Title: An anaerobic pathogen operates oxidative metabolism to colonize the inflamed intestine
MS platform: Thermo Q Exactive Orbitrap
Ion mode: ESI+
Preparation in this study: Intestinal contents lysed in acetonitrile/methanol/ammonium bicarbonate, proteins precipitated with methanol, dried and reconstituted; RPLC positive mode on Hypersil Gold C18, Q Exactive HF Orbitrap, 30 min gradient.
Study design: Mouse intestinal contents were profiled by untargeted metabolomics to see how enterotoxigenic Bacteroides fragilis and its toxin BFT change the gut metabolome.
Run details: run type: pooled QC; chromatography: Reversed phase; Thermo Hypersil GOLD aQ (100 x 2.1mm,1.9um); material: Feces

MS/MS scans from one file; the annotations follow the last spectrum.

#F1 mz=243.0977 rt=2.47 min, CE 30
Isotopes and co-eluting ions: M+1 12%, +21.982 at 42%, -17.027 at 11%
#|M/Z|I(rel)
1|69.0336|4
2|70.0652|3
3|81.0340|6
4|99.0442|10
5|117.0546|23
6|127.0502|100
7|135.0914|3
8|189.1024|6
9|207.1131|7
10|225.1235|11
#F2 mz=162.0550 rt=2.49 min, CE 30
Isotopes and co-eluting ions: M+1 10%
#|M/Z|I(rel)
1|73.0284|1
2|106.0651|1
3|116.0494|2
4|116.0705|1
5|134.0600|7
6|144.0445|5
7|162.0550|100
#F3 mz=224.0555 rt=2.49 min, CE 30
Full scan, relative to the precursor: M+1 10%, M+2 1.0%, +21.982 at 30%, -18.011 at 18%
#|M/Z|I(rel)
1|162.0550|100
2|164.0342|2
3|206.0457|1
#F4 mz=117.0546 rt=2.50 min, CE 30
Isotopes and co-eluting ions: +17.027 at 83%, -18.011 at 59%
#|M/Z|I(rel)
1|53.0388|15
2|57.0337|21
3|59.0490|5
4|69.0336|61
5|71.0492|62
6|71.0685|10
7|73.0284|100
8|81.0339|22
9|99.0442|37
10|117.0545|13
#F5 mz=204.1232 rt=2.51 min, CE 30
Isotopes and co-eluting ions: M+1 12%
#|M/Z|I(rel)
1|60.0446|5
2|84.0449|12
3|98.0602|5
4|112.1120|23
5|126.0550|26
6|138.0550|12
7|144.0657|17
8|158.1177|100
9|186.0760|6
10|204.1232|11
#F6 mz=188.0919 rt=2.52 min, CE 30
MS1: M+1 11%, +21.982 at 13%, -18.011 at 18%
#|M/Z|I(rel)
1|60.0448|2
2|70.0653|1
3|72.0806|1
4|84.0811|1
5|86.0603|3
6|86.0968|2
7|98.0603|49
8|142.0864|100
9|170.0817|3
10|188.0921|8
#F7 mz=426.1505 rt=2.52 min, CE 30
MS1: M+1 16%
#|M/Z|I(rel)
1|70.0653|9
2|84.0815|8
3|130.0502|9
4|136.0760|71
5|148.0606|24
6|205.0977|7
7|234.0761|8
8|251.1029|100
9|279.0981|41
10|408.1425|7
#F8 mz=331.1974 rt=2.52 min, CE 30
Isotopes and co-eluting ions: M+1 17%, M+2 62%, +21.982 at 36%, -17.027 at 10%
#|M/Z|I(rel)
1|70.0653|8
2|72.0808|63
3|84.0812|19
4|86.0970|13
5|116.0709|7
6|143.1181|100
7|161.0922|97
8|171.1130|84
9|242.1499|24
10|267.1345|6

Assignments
F1 (243.0977): [M+H]+, C10H14N2O5, Cc1cn(C2CC(O)C(CO)O2)c(=O)nc1O, Thymidine [level 2].
Annotated peaks: m/z 127.0502 C5H7N2O2+ (*n1cc(C)c(O)nc1=O) | m/z 117.0546 C5H9O3+ (*C1CC(O)C(CO)O1) | m/z 99.0442 C5H7O2+ | m/z 81.0340 C5H5O+ | m/z 69.0336 C4H5O+
F2 (162.0550): Composition C9H8NO2+; not identified further.
Annotated peaks: m/z 162.0550 C9H8NO2+ (precursor) | m/z 144.0445 C9H6NO+ loss of H2O | m/z 134.0600 C8H8NO+ loss of CO | m/z 116.0494 C8H6N+ loss of CH2O2 | m/z 106.0651 C7H8N+ loss of C2O2 | m/z 73.0284 C3H5O2+ loss of C6H3N
F3 (224.0555): Ion C10H10NO5+, likely [M+H]+ of C10H9NO5; structure open. (p = 0.99).
Annotated peaks: m/z 162.0550 C9H8NO2+ loss of CH2O3
Ranked candidates for C10H9NO5 [M+H]+: 2,3-dihydro-3,5-dihydroxy-2-oxo-3-indoleacetic acid, O=C(O)CC1(O)C(=O)Nc2ccc(O)cc21: 46% | 4,6-dihydroxy-2-oxo-1,3-dihydroquinoline-4-carboxylic acid, O=C1CC(O)(C(=O)O)c2cc(O)ccc2N1: 5% | other: 49%
F4 (117.0546): Composition C5H9O3+; not identified further. (p = 1.00).
Annotated peaks: m/z 117.0545 C5H9O3+ (precursor) | m/z 99.0442 C5H7O2+ loss of H2O | m/z 81.0339 C5H5O+ loss of 2 H2O | m/z 73.0284 C3H5O2+ loss of C2H4O | m/z 71.0492 C4H7O+ loss of CH2O2 | m/z 69.0336 C4H5O+ loss of CH4O2 | m/z 59.0490 C3H7O+ loss of C2H2O2 | m/z 57.0337 C3H5O+ loss of C2H4O2 | m/z 53.0388 C4H5+ loss of CH2O2 + H2O
F5 (204.1232): Composition C9H18NO4+; not identified further.
Annotated peaks: m/z 204.1232 C9H18NO4+ (precursor) | m/z 158.1177 C8H16NO2+ loss of CH2O2 | m/z 144.0657 C6H10NO3+ loss of C3H8O | m/z 138.0550 C7H8NO2+ loss of C2H10O2 | m/z 126.0550 C6H8NO2+ loss of C3H10O2 | m/z 112.1120 C7H14N+ loss of C2H4O4 | m/z 98.0602 C5H8NO+ | m/z 84.0449 C4H6NO+ | m/z 60.0446 C2H6NO+
F6 (188.0919): Ion C8H14NO4+, likely [M+H]+ of C8H13NO4; structure open.
Annotated peaks: m/z 188.0921 C8H14NO4+ (precursor) | m/z 142.0864 C7H12NO2+ loss of CH2O2 | m/z 98.0603 C5H8NO+ loss of C3H6O3
Ranked candidates for C8H13NO4 [M+H]+: 2-hydroxy-4-(2-oxopyrrolidin-1-yl)butanoic acid, O=C(O)C(O)CCN1CCCC1=O: 24% | 2-hydroxy-2-methyl-3-(2-oxopyrrolidin-1-yl)propanoic acid, CC(O)(CN1CCCC1=O)C(=O)O: 4% | other: 72%
F7 (426.1505): Ion C18H24N3O9+, likely [M+H]+ of C18H23N3O9; structure open.
Annotated peaks: m/z 279.0981 C13H15N2O5+ | m/z 251.1029 C12H15N2O4+ | m/z 234.0761 C12H12NO4+ | m/z 205.0977 C11H13N2O2+ | m/z 148.0606 C5H10NO4+ | m/z 136.0760 C8H10NO+ | m/z 130.0502 C5H8NO3+ | m/z 84.0815 C5H10N+ | m/z 70.0653 C4H8N+
Ranked candidates for C18H23N3O9 [M+H]+: Asp-Tyr-Glu, NC(CC(=O)O)C(=O)NC(Cc1ccc(O)cc1)C(=O)NC(CCC(=O)O)C(=O)O: 38% | Tyr-Asp-Glu, NC(Cc1ccc(O)cc1)C(=O)NC(CC(=O)O)C(=O)NC(CCC(=O)O)C(=O)O: 13% | COC(=O)C(CC(=O)O)NC(=O)C(Cc1ccc(O)cc1)NC(=O)C(N)CC(=O)O (in silico): 3% | other: 46%
F8 (331.1974): Ion C14H27N4O5+, likely [M+H]+ of C14H26N4O5; structure open. Likely class: Polypeptides. (p = 0.98).
Annotated peaks: m/z 267.1345 C13H19N2O4+ loss of CH8N2O | m/z 242.1499 C11H20N3O3+ loss of C3H7NO2 | m/z 171.1130 C8H15N2O2+ | m/z 161.0922 C6H13N2O3+ | m/z 143.1181 C7H15N2O+ | m/z 116.0709 C5H10NO2+ | m/z 86.0970 C5H12N+ | m/z 84.0812 C5H10N+ | m/z 72.0808 C4H10N+ | m/z 70.0653 C4H8N+
Ranked candidates for C14H26N4O5 [M+H]+: CC(N)C(=O)NC(C(=O)NC(C)C(=O)NC(C)C(=O)O)C(C)C (in silico): 20% | CC(NC(=O)C(C)NC(=O)C(C)NC(=O)C(N)C(C)C)C(=O)O (in silico): 3% | other: 77%
